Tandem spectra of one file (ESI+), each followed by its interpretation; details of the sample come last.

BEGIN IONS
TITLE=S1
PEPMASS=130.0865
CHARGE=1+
55.0508 4
70.0650 15 C4H8N+ (loss of C2H4O2)
84.0807 100 C5H10N+ (loss of CH2O2)
85.0394 4
112.0354 5
130.0859 15 precursor
END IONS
Likely formula C6H11NO2 ([M+H]+, ion C6H12NO2+). Likely class: Carboxylic acids and derivatives. Estimated probability 0.98. Elutes at 4.8 min.
Ranked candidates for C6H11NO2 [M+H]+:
Pipecolic acid, O=C(O)C1CCCCN1: 14%
none of these: 86%

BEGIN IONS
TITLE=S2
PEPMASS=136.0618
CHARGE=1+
71.9857 2
92.0242 5 C4H2N3+ (loss of CH4N2)
94.0399 3 C4H4N3+ (loss of CH2N2)
119.0350 24 C5H3N4+ (loss of NH3)
136.0614 100 precursor
END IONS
Composition C5H6N5+; not identified further. Likely class: Imidazopyrimidines. Estimated probability 1.00. Elutes at 4.9 min.

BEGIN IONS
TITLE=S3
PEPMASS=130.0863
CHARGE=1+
70.0649 17 C4H8N+ (loss of C2H4O2)
84.0807 100 C5H10N+ (loss of CH2O2)
84.9494 4
99.9420 4
100.9408 4
112.1525 4
130.0861 19 precursor
END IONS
Likely formula C6H11NO2 ([M+H]+, ion C6H12NO2+). Estimated probability 0.93. Elutes at 4.9 min.

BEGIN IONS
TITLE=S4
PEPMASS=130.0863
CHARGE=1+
61.0005 5
62.9007 5
70.0649 15 C4H8N+ (loss of C2H4O2)
71.0603 5
84.0807 100 C5H10N+ (loss of CH2O2)
85.0392 4
87.9232 4
124.1096 4
130.0860 14 precursor
END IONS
Likely formula C6H11NO2 ([M+H]+, ion C6H12NO2+). Likely class: Carboxylic acids and derivatives. Estimated probability 0.97. Elutes at 5.0 min.

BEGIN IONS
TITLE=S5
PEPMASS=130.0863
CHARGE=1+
52.0298 5
70.0649 20 C4H8N+ (loss of C2H4O2)
84.0807 100 C5H10N+ (loss of CH2O2)
88.9226 4
130.0859 22 precursor
END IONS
Likely formula C6H11NO2 ([M+H]+, ion C6H12NO2+). Likely class: Carboxylic acids and derivatives. Estimated probability 0.97. Elutes at 5.2 min.
Ranked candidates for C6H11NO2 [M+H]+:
Pipecolic acid, O=C(O)C1CCCCN1: 10%
none of these: 90%

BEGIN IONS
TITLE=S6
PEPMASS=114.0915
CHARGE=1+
59.9338 2
69.0697 6 C5H9+ (loss of CH3NO)
76.0701 2
79.0542 12 C6H7+ (loss of H2O + NH3)
91.0571 3
95.0490 2
96.0807 12 C6H10N+ (loss of H2O)
97.0644 2 C6H9O+ (loss of NH3)
98.0313 2
114.0911 100 precursor
END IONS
Composition C6H12NO+; not identified further. Estimated probability 1.00. Elutes at 5.2 min.

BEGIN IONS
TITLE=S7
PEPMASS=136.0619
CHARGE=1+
77.0078 3
83.0100 3
94.0397 5 C4H4N3+ (loss of CH2N2)
101.9627 3
107.8896 3
119.0349 20 C5H3N4+ (loss of NH3)
136.0614 100 precursor
END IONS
Composition C5H6N5+; not identified further. Likely class: Imidazopyrimidines. Estimated probability 1.00. Elutes at 5.2 min.

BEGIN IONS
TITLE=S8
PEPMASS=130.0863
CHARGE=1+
53.0434 5
70.0649 20 C4H8N+ (loss of C2H4O2)
77.0223 5
84.0807 100 C5H10N+ (loss of CH2O2)
130.0857 21 precursor
END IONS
Likely formula C6H11NO2 ([M+H]+, ion C6H12NO2+). Likely class: Carboxylic acids and derivatives. Estimated probability 0.92. Elutes at 5.2 min.

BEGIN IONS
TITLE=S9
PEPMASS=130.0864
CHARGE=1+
70.0649 15 C4H8N+ (loss of C2H4O2)
71.0604 5
73.1059 5
84.0807 100 C5H10N+ (loss of CH2O2)
91.9448 6
130.0858 24 precursor
END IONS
Likely formula C6H11NO2 ([M+H]+, ion C6H12NO2+). Likely class: Carboxylic acids and derivatives. Estimated probability 0.92. Elutes at 5.3 min.

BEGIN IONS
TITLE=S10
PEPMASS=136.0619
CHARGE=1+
55.0692 3
62.0200 2
74.0882 3
74.0949 3
94.0398 4 C4H4N3+ (loss of CH2N2)
119.0350 29 C5H3N4+ (loss of NH3)
136.0615 100 precursor
END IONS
Composition C5H6N5+; not identified further. Likely class: Imidazopyrimidines. Estimated probability 1.00. Elutes at 5.4 min.

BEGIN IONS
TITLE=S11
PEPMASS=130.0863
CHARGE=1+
70.0650 10 C4H8N+ (loss of C2H4O2)
71.0603 6
75.9734 5
84.0807 100 C5H10N+ (loss of CH2O2)
116.9498 5
130.0858 20 precursor
END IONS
Likely formula C6H11NO2 ([M+H]+, ion C6H12NO2+). Likely class: Carboxylic acids and derivatives. Estimated probability 0.92. Elutes at 5.4 min.

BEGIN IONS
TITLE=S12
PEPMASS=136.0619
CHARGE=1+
68.0681 2
81.9391 3
94.0399 4 C4H4N3+ (loss of CH2N2)
117.8650 2
119.0350 25 C5H3N4+ (loss of NH3)
124.0404 3
136.0615 100 precursor
END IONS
Composition C5H6N5+; not identified further. Likely class: Imidazopyrimidines. Estimated probability 1.00. Elutes at 5.5 min.

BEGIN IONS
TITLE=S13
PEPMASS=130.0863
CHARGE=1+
51.0223 4 C4H3+ (loss of C2H9NO2)
70.0651 11 C4H8N+ (loss of C2H4O2)
71.0601 7
74.0404 4
84.0807 100 C5H10N+ (loss of CH2O2)
130.0857 13 precursor
END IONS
Likely formula C6H11NO2 ([M+H]+, ion C6H12NO2+). Estimated probability 0.92. Elutes at 5.5 min.

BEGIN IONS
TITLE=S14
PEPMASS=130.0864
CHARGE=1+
53.0506 7
53.0520 6
57.0516 5
58.9027 5
59.0112 5
61.8849 5
70.0650 16 C4H8N+ (loss of C2H4O2)
71.0602 11
84.0807 100 C5H10N+ (loss of CH2O2)
130.0859 15 precursor
END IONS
Likely formula C6H11NO2 ([M+H]+, ion C6H12NO2+). Likely class: Carboxylic acids and derivatives. Estimated probability 0.97. Elutes at 5.6 min.
Ranked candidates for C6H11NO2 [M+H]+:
Pipecolic acid, O=C(O)C1CCCCN1: 14%
none of these: 86%

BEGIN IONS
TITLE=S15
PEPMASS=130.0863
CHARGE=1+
70.0650 15 C4H8N+ (loss of C2H4O2)
71.0601 8
84.0807 100 C5H10N+ (loss of CH2O2)
130.0858 15 precursor
END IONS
Likely formula C6H11NO2 ([M+H]+, ion C6H12NO2+). Likely class: Carboxylic acids and derivatives. Estimated probability 0.97. Elutes at 5.8 min.
Ranked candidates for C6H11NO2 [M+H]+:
Pipecolic acid, O=C(O)C1CCCCN1: 14%
none of these: 86%

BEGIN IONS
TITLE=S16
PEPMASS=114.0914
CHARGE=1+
53.0537 2
55.9078 2
66.0918 2
69.0697 6 C5H9+ (loss of CH3NO)
73.0646 2 C4H9O+ (loss of C2H3N)
79.0541 14 C6H7+ (loss of H2O + NH3)
95.0493 2
96.0806 10 C6H10N+ (loss of H2O)
97.0644 3 C6H9O+ (loss of NH3)
98.8930 2
114.0912 100 precursor
END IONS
Composition C6H12NO+; not identified further. Estimated probability 1.00. Elutes at 5.8 min.

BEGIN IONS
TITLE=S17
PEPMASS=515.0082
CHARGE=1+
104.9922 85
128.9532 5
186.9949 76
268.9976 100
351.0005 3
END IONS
Not annotated. Elutes at 5.9 min.

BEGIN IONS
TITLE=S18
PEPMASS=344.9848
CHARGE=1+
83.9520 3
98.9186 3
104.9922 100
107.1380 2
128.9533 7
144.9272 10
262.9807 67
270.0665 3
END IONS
Unassigned. Elutes at 5.9 min.

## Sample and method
Mass spectrometer: Thermo Fusion
Sample: run type: standard; material: metabolite standards; method: positive ion mode
Data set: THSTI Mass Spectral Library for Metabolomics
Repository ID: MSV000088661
